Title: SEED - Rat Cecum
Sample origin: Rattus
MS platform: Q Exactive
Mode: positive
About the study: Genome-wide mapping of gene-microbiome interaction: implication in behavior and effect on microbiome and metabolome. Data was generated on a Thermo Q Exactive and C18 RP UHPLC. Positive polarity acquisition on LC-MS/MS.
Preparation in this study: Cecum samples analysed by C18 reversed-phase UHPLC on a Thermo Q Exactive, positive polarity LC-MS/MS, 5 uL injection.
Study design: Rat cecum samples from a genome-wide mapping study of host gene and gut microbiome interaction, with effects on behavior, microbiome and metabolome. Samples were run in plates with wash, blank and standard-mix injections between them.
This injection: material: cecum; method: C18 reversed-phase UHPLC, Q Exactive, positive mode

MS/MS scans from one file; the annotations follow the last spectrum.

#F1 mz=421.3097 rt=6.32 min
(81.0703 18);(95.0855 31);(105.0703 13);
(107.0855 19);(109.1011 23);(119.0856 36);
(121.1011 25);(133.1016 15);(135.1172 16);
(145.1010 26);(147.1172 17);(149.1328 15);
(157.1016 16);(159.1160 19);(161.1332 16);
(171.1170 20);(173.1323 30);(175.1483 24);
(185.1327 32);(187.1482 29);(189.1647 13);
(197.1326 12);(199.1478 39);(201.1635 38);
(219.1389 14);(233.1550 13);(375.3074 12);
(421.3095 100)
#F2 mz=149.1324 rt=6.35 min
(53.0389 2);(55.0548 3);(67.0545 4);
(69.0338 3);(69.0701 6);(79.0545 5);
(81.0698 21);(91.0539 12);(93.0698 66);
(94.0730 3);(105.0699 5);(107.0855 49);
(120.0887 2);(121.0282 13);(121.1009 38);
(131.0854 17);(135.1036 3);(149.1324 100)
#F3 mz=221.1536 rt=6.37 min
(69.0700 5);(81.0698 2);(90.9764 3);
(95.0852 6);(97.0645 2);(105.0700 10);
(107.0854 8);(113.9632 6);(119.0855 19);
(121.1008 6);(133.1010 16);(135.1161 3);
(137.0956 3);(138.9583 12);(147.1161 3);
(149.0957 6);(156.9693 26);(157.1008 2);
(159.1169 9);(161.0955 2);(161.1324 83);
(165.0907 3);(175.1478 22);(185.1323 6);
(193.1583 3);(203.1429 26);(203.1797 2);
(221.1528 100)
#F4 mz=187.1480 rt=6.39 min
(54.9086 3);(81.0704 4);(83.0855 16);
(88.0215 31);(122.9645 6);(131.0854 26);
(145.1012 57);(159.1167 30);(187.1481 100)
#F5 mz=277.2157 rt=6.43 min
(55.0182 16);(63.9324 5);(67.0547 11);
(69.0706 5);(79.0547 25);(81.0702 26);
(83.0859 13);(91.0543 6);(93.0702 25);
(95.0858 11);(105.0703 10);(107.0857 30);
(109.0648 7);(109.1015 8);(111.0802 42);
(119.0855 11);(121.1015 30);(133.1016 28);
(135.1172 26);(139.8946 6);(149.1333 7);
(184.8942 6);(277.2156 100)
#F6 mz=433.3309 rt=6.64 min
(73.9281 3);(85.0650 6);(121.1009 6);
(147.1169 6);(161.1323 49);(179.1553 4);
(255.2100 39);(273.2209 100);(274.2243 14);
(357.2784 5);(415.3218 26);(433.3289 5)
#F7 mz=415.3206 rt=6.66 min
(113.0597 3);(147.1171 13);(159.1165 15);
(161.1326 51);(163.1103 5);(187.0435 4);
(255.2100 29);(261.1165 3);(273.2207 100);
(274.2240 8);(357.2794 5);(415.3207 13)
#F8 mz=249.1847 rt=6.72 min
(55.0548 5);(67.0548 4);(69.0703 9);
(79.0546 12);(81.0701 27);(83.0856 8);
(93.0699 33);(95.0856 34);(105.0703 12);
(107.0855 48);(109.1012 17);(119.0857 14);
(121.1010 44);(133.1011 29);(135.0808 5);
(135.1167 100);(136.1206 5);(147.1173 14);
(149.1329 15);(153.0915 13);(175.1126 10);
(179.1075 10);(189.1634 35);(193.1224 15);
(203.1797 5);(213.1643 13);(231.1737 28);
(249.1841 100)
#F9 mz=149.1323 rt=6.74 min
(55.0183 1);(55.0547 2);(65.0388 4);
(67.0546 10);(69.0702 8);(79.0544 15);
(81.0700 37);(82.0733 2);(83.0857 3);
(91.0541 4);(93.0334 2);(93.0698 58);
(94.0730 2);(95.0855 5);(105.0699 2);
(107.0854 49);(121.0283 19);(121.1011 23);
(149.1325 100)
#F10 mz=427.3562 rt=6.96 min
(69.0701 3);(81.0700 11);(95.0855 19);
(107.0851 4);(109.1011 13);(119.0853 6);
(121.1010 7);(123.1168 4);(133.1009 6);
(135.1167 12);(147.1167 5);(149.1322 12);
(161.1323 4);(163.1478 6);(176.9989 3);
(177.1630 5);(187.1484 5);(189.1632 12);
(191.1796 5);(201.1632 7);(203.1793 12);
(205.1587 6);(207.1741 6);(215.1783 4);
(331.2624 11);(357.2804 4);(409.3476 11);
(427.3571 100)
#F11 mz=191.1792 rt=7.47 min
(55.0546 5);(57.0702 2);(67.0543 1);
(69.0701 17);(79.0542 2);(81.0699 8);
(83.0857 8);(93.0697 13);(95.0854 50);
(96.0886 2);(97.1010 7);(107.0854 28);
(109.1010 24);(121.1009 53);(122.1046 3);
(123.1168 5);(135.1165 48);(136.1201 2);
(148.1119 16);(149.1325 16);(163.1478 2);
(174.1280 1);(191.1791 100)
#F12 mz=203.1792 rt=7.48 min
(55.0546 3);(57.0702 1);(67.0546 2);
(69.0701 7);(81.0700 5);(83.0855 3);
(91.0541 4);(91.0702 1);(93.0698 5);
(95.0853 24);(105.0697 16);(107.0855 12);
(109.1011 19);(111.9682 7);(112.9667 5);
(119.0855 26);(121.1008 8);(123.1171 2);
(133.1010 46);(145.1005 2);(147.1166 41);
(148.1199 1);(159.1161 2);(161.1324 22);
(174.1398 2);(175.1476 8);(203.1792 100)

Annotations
F1 (421.3097): Ion formula C29H41O2+; adduct and structure open. Confidence 1.00.
Peak assignments: 81.0703: C6H9+; 95.0855: C7H11+; 105.0703: C8H9+; 107.0855: C8H11+; 109.1011: C8H13+; 119.0856: C9H11+; 121.1011: C9H13+; 133.1016: C10H13+; 135.1172: C10H15+; 145.1010: C11H13+; 147.1172: C11H15+; 149.1328: C11H17+; 157.1016: C12H13+; 159.1160: C12H15+; 161.1332: C12H17+; 171.1170: C13H15+; 173.1323: C13H17+; 175.1483: C13H19+; 185.1327: C14H17+; 187.1482: C14H19+; 197.1326: C15H17+; 199.1478: C15H19+; 201.1635: C15H21+; 421.3095: precursor
F2 (149.1324): Ion formula C11H17+; adduct and structure open.
Peak assignments: 55.0548: C4H7+; 67.0545: C5H7+; 69.0701: C5H9+; 79.0545: C6H7+; 81.0698: C6H9+; 91.0539: C7H7+; 93.0698: C7H9+; 105.0699: C8H9+; 107.0855: C8H11+; 121.1009: C9H13+; 149.1324: precursor
F3 (221.1536): Ion formula C14H21O2+; adduct and structure open.
Peak assignments: 69.0700: C5H9+; 95.0852: C7H11+; 105.0700: C8H9+; 107.0854: C8H11+; 119.0855: C9H11+; 121.1008: C9H13+; 133.1010: C10H13+; 149.0957: C10H13O+; 159.1169: C12H15+; 161.1324: C12H17+; 175.1478: C13H19+; 185.1323: C14H17+; 203.1429: C14H19O+; 221.1528: precursor
F4 (187.1480): Ion formula C14H19+; adduct and structure open.
Peak assignments: 81.0704: C6H9+; 83.0855: C6H11+; 131.0854: C10H11+; 145.1012: C11H13+; 159.1167: C12H15+; 187.1481: precursor
F5 (277.2157): Ion formula C18H29O2+; adduct and structure open. Confidence 1.00.
Peak assignments: 55.0182: C3H3O+; 67.0547: C5H7+; 69.0706: C5H9+; 79.0547: C6H7+; 81.0702: C6H9+; 83.0859: C6H11+; 91.0543: C7H7+; 93.0702: C7H9+; 95.0858: C7H11+; 105.0703: C8H9+; 107.0857: C8H11+; 109.0648: C7H9O+; 109.1015: C8H13+; 111.0802: C7H11O+; 119.0855: C9H11+; 121.1015: C9H13+; 133.1016: C10H13+; 135.1172: C10H15+; 149.1333: C11H17+; 277.2156: precursor
F6 (433.3309): Ion formula C27H45O4+; adduct and structure open. Confidence 1.00.
Peak assignments: 85.0650: C5H9O+; 121.1009: C9H13+; 147.1169: C11H15+; 161.1323: C12H17+; 255.2100: C19H27+; 273.2209: C19H29O+; 357.2784: C24H37O2+; 415.3218: C27H43O3+; 433.3289: precursor
F7 (415.3206): Ion formula C27H43O3+; adduct and structure open. Confidence 1.00. Co-elutes with F6, which gives this ion as a fragment: possibly formed in the source.
Peak assignments: 147.1171: C11H15+; 159.1165: C12H15+; 161.1326: C12H17+; 255.2100: C19H27+; 273.2207: C19H29O+; 357.2794: C24H37O2+; 415.3207: precursor
F8 (249.1847): Ion formula C16H25O2+; adduct and structure open.
Peak assignments: 55.0548: C4H7+; 67.0548: C5H7+; 69.0703: C5H9+; 79.0546: C6H7+; 81.0701: C6H9+; 83.0856: C6H11+; 93.0699: C7H9+; 95.0856: C7H11+; 105.0703: C8H9+; 107.0855: C8H11+; 109.1012: C8H13+; 119.0857: C9H11+; 121.1010: C9H13+; 133.1011: C10H13+; 135.0808: C9H11O+; 135.1167: C10H15+; 147.1173: C11H15+; 149.1329: C11H17+; 153.0915: C9H13O2+; 179.1075: C11H15O2+; 189.1634: C14H21+; 193.1224: C12H17O2+; 203.1797: C15H23+; 213.1643: C16H21+; 231.1737: C16H23O+; 249.1841: precursor
F9 (149.1323): Ion formula C11H17+; adduct and structure open. Confidence 1.00.
Peak assignments: 55.0547: C4H7+; 65.0388: C5H5+; 67.0546: C5H7+; 69.0702: C5H9+; 79.0544: C6H7+; 81.0700: C6H9+; 83.0857: C6H11+; 91.0541: C7H7+; 93.0698: C7H9+; 95.0855: C7H11+; 105.0699: C8H9+; 107.0854: C8H11+; 121.1011: C9H13+; 149.1325: precursor
F10 (427.3562): Ion formula C29H47O2+; adduct and structure open. Confidence 0.99.
Candidates for C29H46O2 [M+H]+, with the chance of each: CC1(C)CCC2(O)CCC3(C)C(=CCC4C5(C)CCC(=O)C(C)(C)C5CCC43C)C2C1 9%; CC1C(=O)CCC2(C)C1CCC1(C)C2CCC2C3C4OCC3(CCC4(C)C)CCC21C 8%; CC1(C)CCC23CCC4(C)C(CCC5C6(C)CCC(=O)C(C)(C)C6CCC54C)C2C1O3 7%; CC1(C)CCC2CCC3(C)C(C(=O)CC4C5(C)CCC(=O)C(C)(C)C5CCC43C)C2C1 6%; not listed 70%
Peak assignments: 69.0701: C5H9+; 81.0700: C6H9+; 95.0855: C7H11+; 107.0851: C8H11+; 109.1011: C8H13+; 119.0853: C9H11+; 121.1010: C9H13+; 123.1168: C9H15+; 133.1009: C10H13+; 135.1167: C10H15+; 147.1167: C11H15+; 149.1322: C11H17+; 161.1323: C12H17+; 163.1478: C12H19+; 177.1630: C13H21+; 187.1484: C14H19+; 189.1632: C14H21+; 191.1796: C14H23+; 201.1632: C15H21+; 203.1793: C15H23+; 205.1587: C14H21O+; 207.1741: C14H23O+; 215.1783: C16H23+; 331.2624: C22H35O2+; 409.3476: C29H45O+; 427.3571: precursor
F11 (191.1792): Ion formula C14H23+; adduct and structure open. Confidence 1.00.
Peak assignments: 55.0546: C4H7+; 69.0701: C5H9+; 81.0699: C6H9+; 83.0857: C6H11+; 93.0697: C7H9+; 95.0854: C7H11+; 97.1010: C7H13+; 107.0854: C8H11+; 109.1010: C8H13+; 121.1009: C9H13+; 123.1168: C9H15+; 135.1165: C10H15+; 149.1325: C11H17+; 191.1791: precursor
F12 (203.1792): Ion formula C15H23+; adduct and structure open.
Peak assignments: 55.0546: C4H7+; 69.0701: C5H9+; 81.0700: C6H9+; 83.0855: C6H11+; 91.0541: C7H7+; 93.0698: C7H9+; 95.0853: C7H11+; 105.0697: C8H9+; 107.0855: C8H11+; 109.1011: C8H13+; 119.0855: C9H11+; 121.1008: C9H13+; 133.1010: C10H13+; 145.1005: C11H13+; 147.1166: C11H15+; 161.1324: C12H17+; 175.1476: C13H19+; 203.1792: precursor
